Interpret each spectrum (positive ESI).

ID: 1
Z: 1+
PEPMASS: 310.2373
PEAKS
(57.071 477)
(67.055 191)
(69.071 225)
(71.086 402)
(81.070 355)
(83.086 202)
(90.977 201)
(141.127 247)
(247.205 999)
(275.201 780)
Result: The ion is C18H32NO3+. Confidence 0.99. RT 5.0 min.
Fragment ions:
- 275.201 C18H27O2+ (H2O + NH3 lost)
- 247.205 C17H27O+ (CH5NO2 lost)
- 141.127 C9H17O+ (C9H15NO2 lost)
- 83.086 C6H11+
- 81.070 C6H9+
- 71.086 C5H11+
- 69.071 C5H9+
- 67.055 C5H7+
- 57.071 C4H9+

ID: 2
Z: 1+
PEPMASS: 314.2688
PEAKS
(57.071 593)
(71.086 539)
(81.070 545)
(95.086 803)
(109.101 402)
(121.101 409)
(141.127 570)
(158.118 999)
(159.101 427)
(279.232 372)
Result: The ion is C18H36NO3+. Confidence 1.00. RT 4.7 min.
Fragment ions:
- 279.232 C18H31O2+ (H2O + NH3 lost)
- 159.101 C8H15O3+ (C10H21N lost)
- 158.118 C8H16NO2+ (C10H20O lost)
- 141.127 C9H17O+ (C9H19NO2 lost)
- 121.101 C9H13+ (C9H23NO3 lost)
- 109.101 C8H13+
- 95.086 C7H11+
- 81.070 C6H9+
- 71.086 C5H11+
- 57.071 C4H9+

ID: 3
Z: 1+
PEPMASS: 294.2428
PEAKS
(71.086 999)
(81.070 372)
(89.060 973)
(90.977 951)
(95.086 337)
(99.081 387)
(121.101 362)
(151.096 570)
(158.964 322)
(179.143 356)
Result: The ion is C18H32NO2+. Confidence 1.00. RT 5.1 min.
Fragment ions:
- 179.143 C12H19O+ (C6H13NO lost)
- 121.101 C9H13+ (C9H19NO2 lost)
- 99.081 C6H11O+ (C12H21NO lost)
- 95.086 C7H11+ (C11H21NO2 lost)
- 81.070 C6H9+
- 71.086 C5H11+

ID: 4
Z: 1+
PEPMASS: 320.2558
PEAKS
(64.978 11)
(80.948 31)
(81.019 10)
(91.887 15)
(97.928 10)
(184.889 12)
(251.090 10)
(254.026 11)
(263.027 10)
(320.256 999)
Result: Unassigned. RT 5.3 min.

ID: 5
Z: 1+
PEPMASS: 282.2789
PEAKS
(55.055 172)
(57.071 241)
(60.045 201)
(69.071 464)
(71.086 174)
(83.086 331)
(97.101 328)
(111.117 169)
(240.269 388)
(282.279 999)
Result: The ion is C18H36NO+. Confidence 1.00. RT 4.8 min.
Chance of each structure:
- N-[(E)-hexadec-2-enyl]acetamide, CCCCCCCCCCCCCC=CCNC(C)=O as [M+H]+: 27%
- N-[(2S,3R)-3-hydroxyhexadecan-2-yl]acetamide, CCCCCCCCCCCCCC(O)C(C)NC(C)=O as [M+H-H2O]+: 8%
- something else: 65%
Fragment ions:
- 282.279 C18H36NO+ precursor
- 240.269 C16H34N+ (C2H2O lost)
- 111.117 C8H15+ (C10H21NO lost)
- 97.101 C7H13+ (C11H23NO lost)
- 83.086 C6H11+ (C12H25NO lost)
- 71.086 C5H11+
- 69.071 C5H9+
- 60.045 C2H6NO+
- 57.071 C4H9+
- 55.055 C4H7+

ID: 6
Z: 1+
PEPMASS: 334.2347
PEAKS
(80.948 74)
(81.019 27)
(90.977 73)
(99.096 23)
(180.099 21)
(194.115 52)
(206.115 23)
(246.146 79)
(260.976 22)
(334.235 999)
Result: The ion is C18H33NNaO3+. Another ion of the same compound would help confirm this. Confidence 0.96. RT 5.1 min.
Fragment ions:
- 334.235 C18H33NNaO3+ precursor
- 246.146 C13H21NNaO2+ (C5H12O lost)
- 206.115 C10H17NNaO2+ (C8H16O lost)
- 194.115 C9H17NNaO2+ (C9H16O lost)
- 180.099 C8H15NNaO2+ (C10H18O lost)

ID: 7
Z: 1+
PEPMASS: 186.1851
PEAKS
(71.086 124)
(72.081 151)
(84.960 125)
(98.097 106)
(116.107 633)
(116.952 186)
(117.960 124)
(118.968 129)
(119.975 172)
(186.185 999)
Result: The ion is C11H24NO+. Confidence 0.96. RT 4.8 min.
Fragment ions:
- 186.185 C11H24NO+ precursor
- 116.107 C6H14NO+ (C5H10 lost)
- 98.097 C6H12N+ (C5H12O lost)
- 72.081 C4H10N+ (C7H14O lost)
- 71.086 C5H11+ (C6H13NO lost)

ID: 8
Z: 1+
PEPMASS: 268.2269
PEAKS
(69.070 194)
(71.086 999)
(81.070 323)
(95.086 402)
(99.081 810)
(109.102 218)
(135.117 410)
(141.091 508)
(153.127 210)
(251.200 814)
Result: The ion is C16H30NO2+. Confidence 0.96. RT 4.7 min.
Fragment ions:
- 251.200 C16H27O2+ (NH3 lost)
- 153.127 C10H17O+ (C6H13NO lost)
- 141.091 C8H13O2+ (C8H17N lost)
- 135.117 C10H15+ (C6H15NO2 lost)
- 109.102 C8H13+ (C8H17NO2 lost)
- 99.081 C6H11O+ (C10H19NO lost)
- 95.086 C7H11+ (C9H19NO2 lost)
- 81.070 C6H9+ (C10H21NO2 lost)
- 71.086 C5H11+ (C11H19NO2 lost)
- 69.070 C5H9+ (C11H21NO2 lost)

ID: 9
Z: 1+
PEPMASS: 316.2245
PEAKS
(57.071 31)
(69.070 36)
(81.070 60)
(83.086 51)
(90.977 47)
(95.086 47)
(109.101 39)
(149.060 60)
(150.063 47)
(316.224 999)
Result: The ion is C18H31NNaO2+. Another ion of the same compound would help confirm this. Confidence 0.98. RT 5.1 min.
Fragment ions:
- 316.224 C18H31NNaO2+ precursor
- 149.060 C9H9O2+ (C9H22NNa lost)
- 109.101 C8H13+
- 95.086 C7H11+
- 83.086 C6H11+
- 81.070 C6H9+
- 69.070 C5H9+
- 57.071 C4H9+

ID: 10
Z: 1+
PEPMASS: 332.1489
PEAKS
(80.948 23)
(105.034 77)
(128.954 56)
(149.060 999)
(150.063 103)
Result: [M+NH4]+ of C18H18O5: Diethylene glycol dibenzoate, O=C(OCCOCCOC(=O)c1ccccc1)c1ccccc1. Likely class: Benzene and substituted derivatives. Confidence 0.97. RT 5.1 min.
Chance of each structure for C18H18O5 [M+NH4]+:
- Diethylene glycol dibenzoate, O=C(OCCOCCOC(=O)c1ccccc1)c1ccccc1: 97%
- something else: 3%
Fragment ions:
- 149.060 C9H9O2+ (*CCOC(=O)c1ccccc1)
- 105.034 C7H5O+ benzoyl

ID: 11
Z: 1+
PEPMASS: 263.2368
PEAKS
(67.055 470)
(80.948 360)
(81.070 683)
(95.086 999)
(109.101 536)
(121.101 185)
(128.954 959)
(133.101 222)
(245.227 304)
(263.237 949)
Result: The ion is C18H31O+. Confidence 1.00. RT 5.2 min.
Fragment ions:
- 263.237 C18H31O+ precursor
- 245.227 C18H29+ (H2O lost)
- 133.101 C10H13+ (C8H18O lost)
- 121.101 C9H13+ (C9H18O lost)
- 109.101 C8H13+ (C10H18O lost)
- 95.086 C7H11+ (C11H20O lost)
- 81.070 C6H9+ (C12H22O lost)
- 67.055 C5H7+ (C13H24O lost)

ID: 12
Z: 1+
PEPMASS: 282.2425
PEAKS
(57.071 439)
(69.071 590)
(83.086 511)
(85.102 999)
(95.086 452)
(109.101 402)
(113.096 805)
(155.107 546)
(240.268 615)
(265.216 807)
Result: The ion is C17H32NO2+. Confidence 0.97. RT 5.0 min.
Fragment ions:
- 265.216 C17H29O2+ (NH3 lost)
- 155.107 C9H15O2+ (C8H17N lost)
- 113.096 C7H13O+ (C10H19NO lost)
- 109.101 C8H13+ (C9H19NO2 lost)
- 95.086 C7H11+ (C10H21NO2 lost)
- 85.102 C6H13+ (C11H19NO2 lost)
- 83.086 C6H11+ (C11H21NO2 lost)
- 69.071 C5H9+
- 57.071 C4H9+

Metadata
Source: Homo sapiens
Acquired on: Q Exactive
Study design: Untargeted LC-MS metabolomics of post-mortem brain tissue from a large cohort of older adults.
Sample: material: brain tissue
Title: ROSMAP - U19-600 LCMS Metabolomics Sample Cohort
